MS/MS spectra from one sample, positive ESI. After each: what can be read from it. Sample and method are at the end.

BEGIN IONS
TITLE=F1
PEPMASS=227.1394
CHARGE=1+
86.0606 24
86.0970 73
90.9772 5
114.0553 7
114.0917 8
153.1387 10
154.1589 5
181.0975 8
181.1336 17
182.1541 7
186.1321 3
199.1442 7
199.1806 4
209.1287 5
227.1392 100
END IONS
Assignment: Ion C11H19N2O3+, likely [M+H]+ of C11H18N2O3; structure open. Class: Carboxylic acids and derivatives. Confidence 0.95. Elutes at 414 s.
Assigned peaks: 86.0606 = C4H8NO+; 86.0970 = C5H12N+; 114.0553 = C5H8NO2+; 114.0917 = C6H12NO+; 153.1387 = C9H17N2+; 181.0975 = C9H13N2O2+; 181.1336 = C10H17N2O+; 199.1442 = C10H19N2O2+; 209.1287 = C11H17N2O2+; 227.1392 = precursor
Structure candidates for C11H18N2O3 [M+H]+, most likely first: CC(C)CC1NC(=O)C2C(O)CCN2C1=O: 0.27; cyclo(L-Leu-L-4-Hyp), CC(C)CC1NC(=O)C2CC(O)CN2C1=O: 0.12; cyclo(2-Hydroxy-Pro-Leu), CC(C)CC1NC(=O)C2(O)CCCN2C1=O: 0.09; CCC(C)C1NC(=O)C2C(O)CCN2C1=O: 0.06; CC(C)CC1N=C(O)C2CCC(O)N2C1=O: 0.06; something else: 0.40

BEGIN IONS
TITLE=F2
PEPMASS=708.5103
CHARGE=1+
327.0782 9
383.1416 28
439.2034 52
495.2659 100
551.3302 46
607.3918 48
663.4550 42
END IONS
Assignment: Unknown. Elutes at 419 s.

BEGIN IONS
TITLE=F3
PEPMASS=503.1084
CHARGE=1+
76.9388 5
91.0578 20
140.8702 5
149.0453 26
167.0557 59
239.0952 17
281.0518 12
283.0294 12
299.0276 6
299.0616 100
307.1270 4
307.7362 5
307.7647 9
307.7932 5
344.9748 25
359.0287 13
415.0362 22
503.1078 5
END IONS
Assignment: Not annotated. Elutes at 412 s.

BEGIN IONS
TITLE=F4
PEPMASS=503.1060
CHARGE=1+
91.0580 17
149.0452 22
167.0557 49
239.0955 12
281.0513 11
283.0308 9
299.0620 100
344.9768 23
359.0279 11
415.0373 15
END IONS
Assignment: No confident match or formula. Elutes at 416 s.

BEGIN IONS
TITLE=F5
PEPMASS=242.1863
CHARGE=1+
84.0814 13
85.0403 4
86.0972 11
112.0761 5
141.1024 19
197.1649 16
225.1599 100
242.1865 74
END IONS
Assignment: Ion C12H24N3O2+, likely [M+H]+ of C12H23N3O2; structure open. Confidence 0.73. Elutes at 447 s.
Assigned peaks: 84.0814 = C5H10N+; 85.0403 = C3H5N2O+; 86.0972 = C5H12N+; 112.0761 = C6H10NO+; 141.1024 = C7H13N2O+; 197.1649 = C11H21N2O+; 225.1599 = C12H21N2O2+; 242.1865 = precursor
Structure candidates for C12H23N3O2 [M+H]+, most likely first: 3-(4-aminobutyl)-6-(2-methylpropyl)piperazine-2,5-dione, CC(C)CC1NC(=O)C(CCCCN)NC1=O: 0.23; 3-(4-aminobutyl)-6-[(2S)-butan-2-yl]piperazine-2,5-dione, CCC(C)C1NC(=O)C(CCCCN)NC1=O (in silico): 0.10; something else: 0.67

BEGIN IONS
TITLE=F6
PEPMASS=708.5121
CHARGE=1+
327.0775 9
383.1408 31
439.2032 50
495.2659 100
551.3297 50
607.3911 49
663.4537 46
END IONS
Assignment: No confident match or formula. Elutes at 415 s.

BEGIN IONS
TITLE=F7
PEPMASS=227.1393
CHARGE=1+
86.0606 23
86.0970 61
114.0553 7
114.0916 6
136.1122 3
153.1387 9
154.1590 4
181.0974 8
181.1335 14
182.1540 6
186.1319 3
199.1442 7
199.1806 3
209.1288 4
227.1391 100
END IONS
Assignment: Ion C11H19N2O3+, likely [M+H]+ of C11H18N2O3; structure open. Class: Carboxylic acids and derivatives. Confidence 0.95. Elutes at 408 s.
Assigned peaks: 86.0606 = C4H8NO+; 86.0970 = C5H12N+; 114.0553 = C5H8NO2+; 114.0916 = C6H12NO+; 136.1122 = C9H14N+; 153.1387 = C9H17N2+; 181.0974 = C9H13N2O2+; 181.1335 = C10H17N2O+; 199.1442 = C10H19N2O2+; 209.1288 = C11H17N2O2+; 227.1391 = precursor
Structure candidates for C11H18N2O3 [M+H]+, most likely first: CC(C)CC1NC(=O)C2C(O)CCN2C1=O: 0.27; cyclo(L-Leu-L-4-Hyp), CC(C)CC1NC(=O)C2CC(O)CN2C1=O: 0.12; cyclo(2-Hydroxy-Pro-Leu), CC(C)CC1NC(=O)C2(O)CCCN2C1=O: 0.09; CCC(C)C1NC(=O)C2C(O)CCN2C1=O: 0.06; CC(C)CC1N=C(O)C2CCC(O)N2C1=O: 0.06; something else: 0.40

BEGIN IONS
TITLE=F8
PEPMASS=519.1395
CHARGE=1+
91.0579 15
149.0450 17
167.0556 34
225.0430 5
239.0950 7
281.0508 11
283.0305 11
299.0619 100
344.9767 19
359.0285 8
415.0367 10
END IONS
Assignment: Unassigned. Elutes at 414 s.

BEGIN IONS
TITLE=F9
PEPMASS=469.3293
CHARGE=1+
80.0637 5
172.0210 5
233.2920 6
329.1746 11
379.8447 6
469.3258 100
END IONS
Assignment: No confident match or formula. Elutes at 430 s.

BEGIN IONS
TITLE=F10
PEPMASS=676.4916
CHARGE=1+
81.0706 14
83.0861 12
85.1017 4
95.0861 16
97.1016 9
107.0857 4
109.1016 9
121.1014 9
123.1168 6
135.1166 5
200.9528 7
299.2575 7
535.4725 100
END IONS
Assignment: Level 3: PE 31:1 | C36H70NO8P | [M+H]+. Elutes at 443 s.
Assigned peaks: 81.0706 = C6H9+; 83.0861 = C6H11+; 85.1017 = C6H13+; 95.0861 = C7H11+; 97.1016 = C7H13+; 107.0857 = C8H11+; 109.1016 = C8H13+; 121.1014 = C9H13+; 123.1168 = C9H15+; 135.1166 = C10H15+; 299.2575 = C18H35O3+; 535.4725 = C34H63O4+

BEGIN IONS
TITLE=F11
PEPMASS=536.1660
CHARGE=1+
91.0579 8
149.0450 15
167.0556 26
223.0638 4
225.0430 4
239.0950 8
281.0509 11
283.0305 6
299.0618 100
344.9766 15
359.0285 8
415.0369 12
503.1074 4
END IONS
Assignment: Unassigned. Elutes at 412 s.

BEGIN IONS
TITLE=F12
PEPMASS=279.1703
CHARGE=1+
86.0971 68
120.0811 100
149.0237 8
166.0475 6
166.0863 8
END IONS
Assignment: Composition C15H23N2O3+; not identified further. Class: Carboxylic acids and derivatives. May be an in-source fragment. Confidence 1.00. Elutes at 432 s.
Assigned peaks: 86.0971 = C5H12N+; 120.0811 = C8H10N+; 149.0237 = C8H5O3+; 166.0863 = C9H12NO2+

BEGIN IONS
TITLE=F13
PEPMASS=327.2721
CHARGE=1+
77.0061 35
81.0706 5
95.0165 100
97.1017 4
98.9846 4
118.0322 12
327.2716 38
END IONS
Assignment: Not annotated. Elutes at 408 s.

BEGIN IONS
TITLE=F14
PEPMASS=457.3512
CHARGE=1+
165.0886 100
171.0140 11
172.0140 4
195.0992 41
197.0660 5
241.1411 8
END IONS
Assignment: No annotation. Elutes at 424 s.

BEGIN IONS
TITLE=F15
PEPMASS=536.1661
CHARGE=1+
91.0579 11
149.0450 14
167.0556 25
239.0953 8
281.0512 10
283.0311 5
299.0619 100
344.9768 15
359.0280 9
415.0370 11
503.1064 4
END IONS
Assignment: No annotation. Elutes at 446 s.

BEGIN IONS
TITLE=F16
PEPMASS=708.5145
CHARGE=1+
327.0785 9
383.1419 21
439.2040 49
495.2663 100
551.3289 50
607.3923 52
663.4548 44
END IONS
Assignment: Not annotated. Elutes at 417 s.

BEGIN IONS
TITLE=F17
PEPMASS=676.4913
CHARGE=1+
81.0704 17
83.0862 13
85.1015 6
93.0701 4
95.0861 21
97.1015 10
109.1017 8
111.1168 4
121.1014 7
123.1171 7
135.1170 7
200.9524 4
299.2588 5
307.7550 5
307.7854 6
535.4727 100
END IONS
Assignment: [M+H]+ of PE 31:1, C36H70NO8P (rule-based lipid annotation). Elutes at 446 s.
Assigned peaks: 81.0704 = C6H9+; 83.0862 = C6H11+; 85.1015 = C6H13+; 93.0701 = C7H9+; 95.0861 = C7H11+; 97.1015 = C7H13+; 109.1017 = C8H13+; 111.1168 = C8H15+; 121.1014 = C9H13+; 123.1171 = C9H15+; 135.1170 = C10H15+; 299.2588 = C18H35O3+; 535.4727 = C34H63O4+

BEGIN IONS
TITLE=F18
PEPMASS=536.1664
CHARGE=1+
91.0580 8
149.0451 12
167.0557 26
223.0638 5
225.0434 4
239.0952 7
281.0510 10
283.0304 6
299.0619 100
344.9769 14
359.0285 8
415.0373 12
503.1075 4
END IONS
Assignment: Not annotated. Elutes at 441 s.

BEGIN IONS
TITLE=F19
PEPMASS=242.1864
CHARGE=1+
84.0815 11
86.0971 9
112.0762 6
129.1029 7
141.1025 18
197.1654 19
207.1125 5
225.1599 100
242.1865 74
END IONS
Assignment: Ion C12H24N3O2+, likely [M+H]+ of C12H23N3O2; structure open. Confidence 0.73. Elutes at 441 s.
Assigned peaks: 84.0815 = C5H10N+; 86.0971 = C5H12N+; 112.0762 = C6H10NO+; 129.1029 = C6H13N2O+; 141.1025 = C7H13N2O+; 197.1654 = C11H21N2O+; 225.1599 = C12H21N2O2+; 242.1865 = precursor
Structure candidates for C12H23N3O2 [M+H]+, most likely first: 3-(4-aminobutyl)-6-(2-methylpropyl)piperazine-2,5-dione, CC(C)CC1NC(=O)C(CCCCN)NC1=O: 0.23; 3-(4-aminobutyl)-6-[(2S)-butan-2-yl]piperazine-2,5-dione, CCC(C)C1NC(=O)C(CCCCN)NC1=O (in silico): 0.10; something else: 0.67

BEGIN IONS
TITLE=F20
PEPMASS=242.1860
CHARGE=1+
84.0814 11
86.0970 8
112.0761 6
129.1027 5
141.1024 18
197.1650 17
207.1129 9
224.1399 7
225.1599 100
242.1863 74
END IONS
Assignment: Ion C12H24N3O2+, likely [M+H]+ of C12H23N3O2; structure open. Confidence 0.73. Elutes at 421 s.
Assigned peaks: 84.0814 = C5H10N+; 86.0970 = C5H12N+; 112.0761 = C6H10NO+; 129.1027 = C6H13N2O+; 141.1024 = C7H13N2O+; 197.1650 = C11H21N2O+; 225.1599 = C12H21N2O2+; 242.1863 = precursor
Structure candidates for C12H23N3O2 [M+H]+, most likely first: 3-(4-aminobutyl)-6-(2-methylpropyl)piperazine-2,5-dione, CC(C)CC1NC(=O)C(CCCCN)NC1=O: 0.23; 3-(4-aminobutyl)-6-[(2S)-butan-2-yl]piperazine-2,5-dione, CCC(C)C1NC(=O)C(CCCCN)NC1=O (in silico): 0.10; something else: 0.67

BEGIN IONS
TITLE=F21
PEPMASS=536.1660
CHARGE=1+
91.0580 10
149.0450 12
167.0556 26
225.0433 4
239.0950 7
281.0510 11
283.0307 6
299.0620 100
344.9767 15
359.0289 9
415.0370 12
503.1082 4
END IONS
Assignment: No annotation. Elutes at 429 s.

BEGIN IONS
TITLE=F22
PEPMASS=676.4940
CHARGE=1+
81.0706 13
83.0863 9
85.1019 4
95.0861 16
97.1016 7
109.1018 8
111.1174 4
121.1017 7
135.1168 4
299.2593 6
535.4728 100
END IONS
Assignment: Lipid: PE 31:1 (C36H70NO8P, [M+H]+). Elutes at 445 s.
Assigned peaks: 81.0706 = C6H9+; 83.0863 = C6H11+; 85.1019 = C6H13+; 95.0861 = C7H11+; 97.1016 = C7H13+; 109.1018 = C8H13+; 111.1174 = C8H15+; 121.1017 = C9H13+; 135.1168 = C10H15+; 299.2593 = C18H35O3+; 535.4728 = C34H63O4+

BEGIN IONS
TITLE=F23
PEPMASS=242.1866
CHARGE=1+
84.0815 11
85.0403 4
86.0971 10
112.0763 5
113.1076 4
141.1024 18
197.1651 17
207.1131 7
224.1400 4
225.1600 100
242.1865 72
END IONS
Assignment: Ion C12H24N3O2+, likely [M+H]+ of C12H23N3O2; structure open. Confidence 0.73. Elutes at 430 s.
Assigned peaks: 84.0815 = C5H10N+; 85.0403 = C3H5N2O+; 86.0971 = C5H12N+; 112.0763 = C6H10NO+; 113.1076 = C6H13N2+; 141.1024 = C7H13N2O+; 197.1651 = C11H21N2O+; 225.1600 = C12H21N2O2+; 242.1865 = precursor
Structure candidates for C12H23N3O2 [M+H]+, most likely first: 3-(4-aminobutyl)-6-(2-methylpropyl)piperazine-2,5-dione, CC(C)CC1NC(=O)C(CCCCN)NC1=O: 0.23; 3-(4-aminobutyl)-6-[(2S)-butan-2-yl]piperazine-2,5-dione, CCC(C)C1NC(=O)C(CCCCN)NC1=O (in silico): 0.10; something else: 0.67

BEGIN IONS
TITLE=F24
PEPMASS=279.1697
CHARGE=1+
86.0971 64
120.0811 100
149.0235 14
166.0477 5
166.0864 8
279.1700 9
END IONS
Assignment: Composition C15H23N2O3+; not identified further. Class: Carboxylic acids and derivatives. May be an in-source fragment. Confidence 1.00. Elutes at 422 s.
Assigned peaks: 86.0971 = C5H12N+; 120.0811 = C8H10N+; 149.0235 = C8H5O3+; 166.0864 = C9H12NO2+; 279.1700 = precursor

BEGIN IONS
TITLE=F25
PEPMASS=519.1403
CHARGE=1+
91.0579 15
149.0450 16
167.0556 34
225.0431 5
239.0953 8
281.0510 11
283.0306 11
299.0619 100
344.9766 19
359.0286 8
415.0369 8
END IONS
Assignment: No confident match or formula. Elutes at 409 s.

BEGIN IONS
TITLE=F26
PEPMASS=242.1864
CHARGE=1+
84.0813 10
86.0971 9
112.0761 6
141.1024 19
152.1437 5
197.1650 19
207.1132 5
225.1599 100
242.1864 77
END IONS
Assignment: Ion C12H24N3O2+, likely [M+H]+ of C12H23N3O2; structure open. Confidence 0.73. Elutes at 436 s.
Assigned peaks: 84.0813 = C5H10N+; 86.0971 = C5H12N+; 112.0761 = C6H10NO+; 141.1024 = C7H13N2O+; 152.1437 = C10H18N+; 197.1650 = C11H21N2O+; 225.1599 = C12H21N2O2+; 242.1864 = precursor
Structure candidates for C12H23N3O2 [M+H]+, most likely first: 3-(4-aminobutyl)-6-(2-methylpropyl)piperazine-2,5-dione, CC(C)CC1NC(=O)C(CCCCN)NC1=O: 0.23; 3-(4-aminobutyl)-6-[(2S)-butan-2-yl]piperazine-2,5-dione, CCC(C)C1NC(=O)C(CCCCN)NC1=O (in silico): 0.10; something else: 0.67

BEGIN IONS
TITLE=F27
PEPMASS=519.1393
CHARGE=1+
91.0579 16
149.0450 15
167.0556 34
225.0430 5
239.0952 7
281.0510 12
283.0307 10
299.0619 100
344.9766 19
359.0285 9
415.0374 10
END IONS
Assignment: Not annotated. Elutes at 420 s.

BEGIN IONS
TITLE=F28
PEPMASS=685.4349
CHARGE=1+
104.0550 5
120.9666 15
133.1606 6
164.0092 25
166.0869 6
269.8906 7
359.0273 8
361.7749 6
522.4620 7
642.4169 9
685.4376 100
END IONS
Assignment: No confident match or formula. Elutes at 416 s.

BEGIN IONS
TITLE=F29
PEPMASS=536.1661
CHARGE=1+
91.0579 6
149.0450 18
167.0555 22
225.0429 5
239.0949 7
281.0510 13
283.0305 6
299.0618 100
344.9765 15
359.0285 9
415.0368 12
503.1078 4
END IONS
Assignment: Unknown. Elutes at 418 s.

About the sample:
Sample origin: Alteromonas
Acquired on: Q Exactive
This injection: extract: PPL SPE, not acidified; medium: iron-supplemented medium; genotype: wild type
Title: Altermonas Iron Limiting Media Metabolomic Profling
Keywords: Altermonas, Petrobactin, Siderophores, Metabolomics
